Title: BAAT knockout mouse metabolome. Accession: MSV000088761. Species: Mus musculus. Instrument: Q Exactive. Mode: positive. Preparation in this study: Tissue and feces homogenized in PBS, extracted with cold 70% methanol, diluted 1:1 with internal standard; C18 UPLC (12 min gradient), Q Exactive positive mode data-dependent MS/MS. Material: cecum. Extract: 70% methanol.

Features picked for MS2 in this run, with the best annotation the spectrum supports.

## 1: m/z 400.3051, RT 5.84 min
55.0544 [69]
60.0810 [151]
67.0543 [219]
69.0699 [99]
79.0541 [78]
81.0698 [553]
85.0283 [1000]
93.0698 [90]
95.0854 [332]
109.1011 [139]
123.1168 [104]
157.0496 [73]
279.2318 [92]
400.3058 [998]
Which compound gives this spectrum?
Level 3: CAR 15:1;O | C22H41NO5 | [M+H]+.
Assigned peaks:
55.0544: C4H7+
60.0810: C3H10N+
67.0543: C5H7+
69.0699: C5H9+
79.0541: C6H7+
81.0698: C6H9+
85.0283: C4H5O2+
93.0698: C7H9+
95.0854: C7H11+
109.1011: C8H13+
123.1168: C9H15+
157.0496: C7H9O4+
279.2318: C18H31O2+
400.3058: C22H42NO5+ (precursor)

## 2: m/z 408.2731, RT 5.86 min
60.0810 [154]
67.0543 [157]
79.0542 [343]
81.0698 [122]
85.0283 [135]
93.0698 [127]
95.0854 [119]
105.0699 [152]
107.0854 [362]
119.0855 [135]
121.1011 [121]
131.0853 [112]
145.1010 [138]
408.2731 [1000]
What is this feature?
Ion formula C23H38NO5+; adduct and structure open. Estimated probability 0.99.
Assigned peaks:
60.0810: C3H10N+
67.0543: C5H7+
79.0542: C6H7+
81.0698: C6H9+
85.0283: C4H5O2+
93.0698: C7H9+
95.0854: C7H11+
105.0699: C8H9+
107.0854: C8H11+
119.0855: C9H11+
121.1011: C9H13+
131.0853: C10H11+
145.1010: C11H13+
408.2731: C23H38NO5+ (precursor)

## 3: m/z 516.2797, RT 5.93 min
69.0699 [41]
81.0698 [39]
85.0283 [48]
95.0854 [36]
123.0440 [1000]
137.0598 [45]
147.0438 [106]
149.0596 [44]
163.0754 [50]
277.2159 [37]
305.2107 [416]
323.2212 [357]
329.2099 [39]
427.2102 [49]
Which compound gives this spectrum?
Likely formula C25H38O10 ([M+NH4]+, ion C25H42NO10+). Estimated probability 0.92.
Assigned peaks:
69.0699: C5H9+
85.0283: C4H5O2+
123.0440: C7H7O2+
137.0598: C8H9O2+
147.0438: C9H7O2+
149.0596: C9H9O2+
163.0754: C10H11O2+
305.2107: C19H29O3+
323.2212: C19H31O4+
427.2102: C25H31O6+ (H11NO4 lost)

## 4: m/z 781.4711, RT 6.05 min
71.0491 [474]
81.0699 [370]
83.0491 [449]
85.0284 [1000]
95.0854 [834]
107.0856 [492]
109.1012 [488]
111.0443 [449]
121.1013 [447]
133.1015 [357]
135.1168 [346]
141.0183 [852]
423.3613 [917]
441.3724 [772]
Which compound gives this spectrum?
Likely formula C42H68O13 ([M+H]+, ion C42H69O13+). Estimated probability 0.90.
Assigned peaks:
71.0491: C4H7O+
81.0699: C6H9+
83.0491: C5H7O+
85.0284: C4H5O2+
95.0854: C7H11+
107.0856: C8H11+
109.1012: C8H13+
111.0443: C6H7O2+
121.1013: C9H13+
133.1015: C10H13+
135.1168: C10H15+
141.0183: C6H5O4+
423.3613: C30H47O+
441.3724: C30H49O2+

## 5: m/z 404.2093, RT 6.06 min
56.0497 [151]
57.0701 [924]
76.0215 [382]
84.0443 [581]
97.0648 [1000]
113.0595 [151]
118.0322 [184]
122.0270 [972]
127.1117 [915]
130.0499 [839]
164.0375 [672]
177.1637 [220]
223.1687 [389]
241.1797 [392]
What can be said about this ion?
Likely formula C19H33NO6S ([M+H]+, ion C19H34NO6S+). Estimated probability 0.74.
Assigned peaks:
56.0497: C3H6N+
57.0701: C4H9+
76.0215: C2H6NS+
84.0443: C4H6NO+
97.0648: C6H9O+
113.0595: C6H9O2+
118.0322: C4H8NOS+
122.0270: C3H8NO2S+
127.1117: C8H15O+
130.0499: C5H8NO3+
164.0375: C5H10NO3S+
177.1637: C13H21+
223.1687: C14H23O2+
241.1797: C14H25O3+

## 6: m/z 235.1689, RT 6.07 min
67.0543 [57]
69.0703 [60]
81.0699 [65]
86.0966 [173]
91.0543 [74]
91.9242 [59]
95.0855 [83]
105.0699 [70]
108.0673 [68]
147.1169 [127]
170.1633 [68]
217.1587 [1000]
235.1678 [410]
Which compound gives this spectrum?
Level 4: C15H23O2+.
Assigned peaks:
67.0543: C5H7+
69.0703: C5H9+
81.0699: C6H9+
91.0543: C7H7+
95.0855: C7H11+
105.0699: C8H9+
147.1169: C11H15+ (C4H8O2 lost)
217.1587: C15H21O+ (H2O lost)
235.1678: C15H23O2+ (precursor)

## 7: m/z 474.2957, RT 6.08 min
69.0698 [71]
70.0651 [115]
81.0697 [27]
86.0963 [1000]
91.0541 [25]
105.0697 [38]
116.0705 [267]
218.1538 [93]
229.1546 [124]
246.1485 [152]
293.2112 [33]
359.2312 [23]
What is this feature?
Likely formula C26H39N3O5 ([M+H]+, ion C26H40N3O5+). Class: Carboxylic acids and derivatives. Estimated probability 0.94.
Assigned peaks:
69.0698: C5H9+
70.0651: C4H8N+
86.0963: C5H12N+
116.0705: C5H10NO2+
218.1538: C14H20NO+
229.1546: C11H21N2O3+
246.1485: C15H20NO2+

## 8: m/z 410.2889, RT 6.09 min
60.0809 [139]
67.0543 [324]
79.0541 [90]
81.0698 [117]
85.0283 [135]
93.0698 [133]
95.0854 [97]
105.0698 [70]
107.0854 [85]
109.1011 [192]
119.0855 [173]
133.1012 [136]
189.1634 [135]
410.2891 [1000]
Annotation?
CAR 16:3;O, C23H39NO5, [M+H]+; acylcarnitine by its class-specific fragments.
Assigned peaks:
60.0809: C3H10N+
67.0543: C5H7+
79.0541: C6H7+
81.0698: C6H9+
85.0283: C4H5O2+
93.0698: C7H9+
95.0854: C7H11+
105.0698: C8H9+
107.0854: C8H11+
109.1011: C8H13+
119.0855: C9H11+
133.1012: C10H13+
189.1634: C14H21+
410.2891: C23H40NO5+ (precursor)
